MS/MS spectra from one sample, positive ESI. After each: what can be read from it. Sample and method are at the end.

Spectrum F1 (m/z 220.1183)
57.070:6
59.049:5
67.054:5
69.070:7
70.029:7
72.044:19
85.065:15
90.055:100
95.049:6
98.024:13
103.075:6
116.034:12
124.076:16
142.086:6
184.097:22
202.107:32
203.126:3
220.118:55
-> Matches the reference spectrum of pantothenic acid. Formula C9H17NO5, ion [M+H]+, structure CC(C)(CO)C(O)C(=O)NCCC(=O)O. It comes off at 1.5 min.
Peak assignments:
- 57.070 C4H9+
- 59.049 C3H7O+
- 67.054 C5H7+
- 69.070 C5H9+
- 70.029 C3H4NO+
- 72.044 C3H6NO+
- 85.065 C5H9O+
- 90.055 C3H8NO2+
- 95.049 C6H7O+
- 98.024 C4H4NO2+
- 103.075 C5H11O2+ from *C(O)C(C)(C)CO
- 116.034 C4H6NO3+ from *C(=O)NCCC(=O)O
- 124.076 C7H10NO+
- 142.086 C7H12NO2+
- 184.097 C9H14NO3+
- 220.118 precursor

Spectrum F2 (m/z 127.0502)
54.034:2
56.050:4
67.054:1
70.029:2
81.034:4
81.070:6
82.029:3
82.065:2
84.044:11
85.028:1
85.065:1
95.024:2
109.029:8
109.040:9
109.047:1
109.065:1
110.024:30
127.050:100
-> Formula C5H6N2O2, ion [M+H]+. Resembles Thymine (Cc1c[nH]c(=O)[nH]c1=O) but not peak for peak; possibly an isomer. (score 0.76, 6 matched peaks). It comes off at 1.6 min.
Peak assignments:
- 54.034 C3H4N+
- 56.050 C3H6N+
- 82.029 C4H4NO+
- 84.044 C4H6NO+
- 109.040 C5H5N2O+
- 110.024 C5H4NO2+
- 127.050 precursor

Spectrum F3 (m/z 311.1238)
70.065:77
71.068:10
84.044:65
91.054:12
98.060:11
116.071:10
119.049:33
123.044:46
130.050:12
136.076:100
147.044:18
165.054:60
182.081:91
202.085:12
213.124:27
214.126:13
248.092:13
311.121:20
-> Tentative: Glutamyltyrosine (C14H18N2O6, [M+H]+), NC(CCC(O)=NC(Cc1ccc(O)cc1)C(=O)O)C(=O)O, or a close isomer. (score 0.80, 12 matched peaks). It comes off at 1.7 min.
Peak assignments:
- 84.044 C4H6NO+
- 91.054 C7H7+
- 119.049 C8H7O+
- 123.044 C7H7O2+
- 130.050 C5H8NO3+
- 136.076 C8H10NO+
- 147.044 C9H7O2+
- 182.081 C9H12NO3+
- 248.092 C13H14NO4+

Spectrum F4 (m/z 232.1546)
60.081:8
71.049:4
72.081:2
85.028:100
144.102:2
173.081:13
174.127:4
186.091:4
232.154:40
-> Lipid CAR 4:0 (C11H22NO4, [M]+), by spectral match. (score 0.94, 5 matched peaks). It comes off at 1.6 min.
Peak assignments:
- 60.081 C3H10N+
- 71.049 C4H7O+
- 85.028 C4H5O2+
- 173.081 C8H13O4+
- 232.154 precursor

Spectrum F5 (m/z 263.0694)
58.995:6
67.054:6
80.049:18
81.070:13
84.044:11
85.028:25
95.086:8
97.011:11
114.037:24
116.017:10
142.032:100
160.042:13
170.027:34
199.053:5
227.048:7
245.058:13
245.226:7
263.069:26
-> The ion is C9H15N2O5S+. Estimated probability 0.99. It comes off at 1.7 min.
Peak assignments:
- 58.995 C2H3S+
- 67.054 C5H7+
- 80.049 C5H6N+
- 81.070 C6H9+
- 84.044 C4H6NO+
- 85.028 C4H5O2+
- 95.086 C7H11+
- 97.011 C5H5S+
- 114.037 C5H8NS+
- 116.017 C4H6NOS+
- 142.032 C6H8NOS+
- 263.069 precursor
Chance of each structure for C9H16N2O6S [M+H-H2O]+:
- O=C(O)CCC(O)NC(CS)C(=O)NCC(=O)O (in silico): 0.16
- not listed: 0.84

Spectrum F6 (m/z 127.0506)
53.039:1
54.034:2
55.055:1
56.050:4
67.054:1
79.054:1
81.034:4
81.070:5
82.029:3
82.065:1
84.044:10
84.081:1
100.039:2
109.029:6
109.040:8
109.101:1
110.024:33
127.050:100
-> Level 3: C5H6N2O2 | [M+H]+ | Thymine or isomer | Cc1c[nH]c(=O)[nH]c1=O. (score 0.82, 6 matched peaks). It comes off at 1.6 min.
Peak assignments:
- 54.034 C3H4N+
- 56.050 C3H6N+
- 82.029 C4H4NO+
- 84.044 C4H6NO+
- 109.040 C5H5N2O+
- 110.024 C5H4NO2+
- 127.050 precursor

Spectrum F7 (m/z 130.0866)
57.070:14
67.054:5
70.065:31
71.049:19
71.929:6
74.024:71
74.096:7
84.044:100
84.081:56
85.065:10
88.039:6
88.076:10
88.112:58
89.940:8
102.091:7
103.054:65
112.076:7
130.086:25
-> The ion is C6H12NO2+. Likely class: Carboxylic acids and derivatives. Estimated probability 1.00. It comes off at 1.7 min.
Peak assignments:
- 57.070 C4H9+
- 67.054 C5H7+
- 70.065 C4H8N+
- 71.049 C4H7O+
- 74.024 C2H4NO2+
- 74.096 C4H12N+
- 84.044 C4H6NO+
- 84.081 C5H10N+
- 85.065 C5H9O+
- 88.039 C3H6NO2+
- 88.076 C4H10NO+
- 102.091 C5H12NO+
- 112.076 C6H10NO+
- 130.086 precursor
Chance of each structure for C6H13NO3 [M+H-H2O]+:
- Hydroxyisoleucine, CC(O)C(C)C(N)C(=O)O: 0.10
- 2-amino-4-hydroxyhexanoic acid, CCC(O)CC(N)C(=O)O: 0.05
- not listed: 0.85

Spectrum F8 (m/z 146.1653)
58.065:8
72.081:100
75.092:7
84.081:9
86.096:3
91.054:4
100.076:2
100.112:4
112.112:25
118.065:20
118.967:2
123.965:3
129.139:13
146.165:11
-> C7H19N3, seen as [M+H]+. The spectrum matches spermidine, NCCCCNCCCN (MSI level 2). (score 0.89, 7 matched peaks). It comes off at 1.8 min.
Peak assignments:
- 58.065 C3H8N+
- 72.081 C4H10N+ from *CCCCN
- 75.092 C3H11N2+
- 129.139 C7H17N2+
- 146.165 precursor

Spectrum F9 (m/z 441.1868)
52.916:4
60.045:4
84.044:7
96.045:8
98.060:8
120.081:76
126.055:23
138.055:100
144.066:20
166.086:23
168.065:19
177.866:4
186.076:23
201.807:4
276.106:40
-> C20H29N2O9+; most likely C20H28N2O9 as [M+H]+. No structure assigned. Estimated probability 1.00. It comes off at 1.6 min.
Peak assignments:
- 84.044 C4H6NO+
- 96.045 C5H6NO+
- 98.060 C5H8NO+
- 120.081 C8H10N+
- 126.055 C6H8NO2+
- 138.055 C7H8NO2+
- 144.066 C6H10NO3+
- 166.086 C9H12NO2+
- 276.106 C18H14NO2+

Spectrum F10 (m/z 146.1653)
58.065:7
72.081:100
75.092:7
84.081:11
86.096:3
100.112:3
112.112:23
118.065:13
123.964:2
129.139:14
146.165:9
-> spermidine, C7H19N3, [M+H]+, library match (level 2). SMILES NCCCNCCCCN. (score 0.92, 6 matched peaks). It comes off at 1.5 min.
Peak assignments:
- 58.065 C3H8N+
- 72.081 C4H10N+ from *CCCCN
- 75.092 C3H11N2+
- 129.139 C7H17N2+
- 146.165 precursor

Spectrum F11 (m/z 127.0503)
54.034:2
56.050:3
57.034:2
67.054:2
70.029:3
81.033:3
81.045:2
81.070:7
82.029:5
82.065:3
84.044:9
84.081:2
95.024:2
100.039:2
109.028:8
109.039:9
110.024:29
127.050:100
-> C5H6N2O2, [M+H]+: Thymine or an isomer (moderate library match). O=c1[nH]cc(C)c(=O)[nH]1. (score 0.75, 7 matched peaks). It comes off at 1.5 min.
Peak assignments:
- 54.034 C3H4N+
- 56.050 C3H6N+
- 81.045 C4H5N2+
- 82.029 C4H4NO+
- 84.044 C4H6NO+
- 109.039 C5H5N2O+
- 110.024 C5H4NO2+
- 127.050 precursor

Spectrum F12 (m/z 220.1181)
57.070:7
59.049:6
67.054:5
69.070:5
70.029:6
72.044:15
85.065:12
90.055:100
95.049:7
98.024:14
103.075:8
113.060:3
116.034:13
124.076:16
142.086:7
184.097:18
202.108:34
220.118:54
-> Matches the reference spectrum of pantothenic acid. Formula C9H17NO5, ion [M+H]+, structure OC(=O)CCNC(=O)C(O)C(C)(C)CO. It comes off at 1.7 min.
Peak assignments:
- 57.070 C4H9+
- 59.049 C3H7O+
- 67.054 C5H7+
- 69.070 C5H9+
- 70.029 C3H4NO+
- 72.044 C3H6NO+
- 85.065 C5H9O+
- 90.055 C3H8NO2+
- 95.049 C6H7O+
- 98.024 C4H4NO2+
- 103.075 C5H11O2+ from *C(O)C(C)(C)CO
- 113.060 C6H9O2+
- 116.034 C4H6NO3+ from *C(=O)NCCC(=O)O
- 124.076 C7H10NO+
- 142.086 C7H12NO2+
- 184.097 C9H14NO3+
- 202.108 C9H16NO4+
- 220.118 precursor

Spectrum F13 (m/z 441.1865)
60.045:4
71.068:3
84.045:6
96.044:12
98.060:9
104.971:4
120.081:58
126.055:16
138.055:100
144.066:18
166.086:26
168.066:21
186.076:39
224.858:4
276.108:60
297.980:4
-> C20H29N2O9+; most likely C20H28N2O9 as [M+H]+. No structure assigned. Estimated probability 1.00. It comes off at 1.7 min.
Peak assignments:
- 84.045 C4H6NO+
- 96.044 C5H6NO+
- 98.060 C5H8NO+
- 120.081 C8H10N+
- 126.055 C6H8NO2+
- 138.055 C7H8NO2+
- 144.066 C6H10NO3+
- 166.086 C9H12NO2+
- 168.066 C8H10NO3+

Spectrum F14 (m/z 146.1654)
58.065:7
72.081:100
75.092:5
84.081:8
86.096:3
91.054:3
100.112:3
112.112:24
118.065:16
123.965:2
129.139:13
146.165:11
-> Neutral formula C7H19N3 ([M+H]+); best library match spermidine, SMILES NCCCCNCCCN. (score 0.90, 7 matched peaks). It comes off at 1.6 min.
Peak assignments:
- 58.065 C3H8N+
- 72.081 C4H10N+ from *CCCCN
- 75.092 C3H11N2+
- 129.139 C7H17N2+
- 146.165 precursor

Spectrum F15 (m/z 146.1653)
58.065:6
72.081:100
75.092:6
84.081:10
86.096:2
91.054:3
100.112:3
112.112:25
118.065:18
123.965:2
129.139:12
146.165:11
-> [M+H]+ of spermidine (C7H19N3); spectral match. NCCCCNCCCN. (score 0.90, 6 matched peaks). It comes off at 1.7 min.
Peak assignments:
- 58.065 C3H8N+
- 72.081 C4H10N+ from *CCCCN
- 75.092 C3H11N2+
- 129.139 C7H17N2+
- 146.165 precursor

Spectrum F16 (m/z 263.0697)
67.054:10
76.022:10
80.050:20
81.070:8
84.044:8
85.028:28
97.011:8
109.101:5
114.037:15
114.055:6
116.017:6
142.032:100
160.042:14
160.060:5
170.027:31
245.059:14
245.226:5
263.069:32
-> The ion is C9H15N2O5S+. Estimated probability 0.99. It comes off at 1.5 min.
Peak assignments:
- 67.054 C5H7+
- 76.022 C2H6NS+
- 80.050 C5H6N+
- 81.070 C6H9+
- 84.044 C4H6NO+
- 85.028 C4H5O2+
- 97.011 C5H5S+
- 109.101 C8H13+
- 114.037 C5H8NS+
- 114.055 C5H8NO2+
- 116.017 C4H6NOS+
- 142.032 C6H8NOS+
- 160.060 C6H10NO4+
- 170.027 C7H8NO2S+
- 263.069 precursor
Chance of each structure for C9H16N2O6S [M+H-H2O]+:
- O=C(O)CCC(O)NC(CS)C(=O)NCC(=O)O (in silico): 0.16
- not listed: 0.84

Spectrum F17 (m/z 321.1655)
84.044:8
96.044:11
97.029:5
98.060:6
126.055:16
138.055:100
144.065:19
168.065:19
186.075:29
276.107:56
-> The ion is C13H25N2O7+. Likely class: Organooxygen compounds. Estimated probability 1.00. It comes off at 1.8 min.
Peak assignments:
- 84.044 C4H6NO+
- 96.044 C5H6NO+
- 97.029 C5H5O2+
- 98.060 C5H8NO+
- 126.055 C6H8NO2+
- 138.055 C7H8NO2+
- 144.065 C6H10NO3+

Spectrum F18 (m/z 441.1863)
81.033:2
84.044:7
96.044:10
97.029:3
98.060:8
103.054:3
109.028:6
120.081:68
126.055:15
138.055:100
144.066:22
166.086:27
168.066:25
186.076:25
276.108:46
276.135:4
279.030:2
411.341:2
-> C20H29N2O9+; most likely C20H28N2O9 as [M+H]+. No structure assigned. Estimated probability 1.00. It comes off at 1.7 min.
Peak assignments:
- 84.044 C4H6NO+
- 96.044 C5H6NO+
- 98.060 C5H8NO+
- 109.028 C6H5O2+
- 120.081 C8H10N+
- 126.055 C6H8NO2+
- 138.055 C7H8NO2+
- 144.066 C6H10NO3+
- 166.086 C9H12NO2+
- 168.066 C8H10NO3+

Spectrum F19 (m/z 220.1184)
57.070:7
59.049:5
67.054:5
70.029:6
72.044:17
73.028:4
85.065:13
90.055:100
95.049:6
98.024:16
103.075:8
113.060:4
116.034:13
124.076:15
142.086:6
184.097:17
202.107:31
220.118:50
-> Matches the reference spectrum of pantothenic acid. Formula C9H17NO5, ion [M+H]+, structure CC(C)(CO)C(O)C(=O)NCCC(=O)O. It comes off at 1.6 min.
Peak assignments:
- 57.070 C4H9+
- 59.049 C3H7O+
- 67.054 C5H7+
- 70.029 C3H4NO+
- 72.044 C3H6NO+
- 73.028 C3H5O2+
- 85.065 C5H9O+
- 90.055 C3H8NO2+
- 95.049 C6H7O+
- 98.024 C4H4NO2+
- 103.075 C5H11O2+ from *C(O)C(C)(C)CO
- 113.060 C6H9O2+
- 116.034 C4H6NO3+ from *C(=O)NCCC(=O)O
- 124.076 C7H10NO+
- 142.086 C7H12NO2+
- 184.097 C9H14NO3+
- 202.107 C9H16NO4+
- 220.118 precursor

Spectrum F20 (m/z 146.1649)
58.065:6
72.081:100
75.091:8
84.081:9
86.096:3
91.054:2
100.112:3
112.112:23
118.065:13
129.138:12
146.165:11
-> spermidine, NCCCCNCCCN; C7H19N3, [M+H]+. No standard was run. Estimated probability 0.93. It comes off at 1.5 min.
Peak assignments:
- 58.065 C3H8N+
- 72.081 C4H10N+ from *CCCCN
- 75.091 C3H11N2+
- 129.138 C7H17N2+
- 146.165 precursor
Chance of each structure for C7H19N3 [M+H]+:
- spermidine, NCCCCNCCCN: 0.93
- not listed: 0.07

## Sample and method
Sample origin: Mus musculus
Acquired on: Q Exactive
Study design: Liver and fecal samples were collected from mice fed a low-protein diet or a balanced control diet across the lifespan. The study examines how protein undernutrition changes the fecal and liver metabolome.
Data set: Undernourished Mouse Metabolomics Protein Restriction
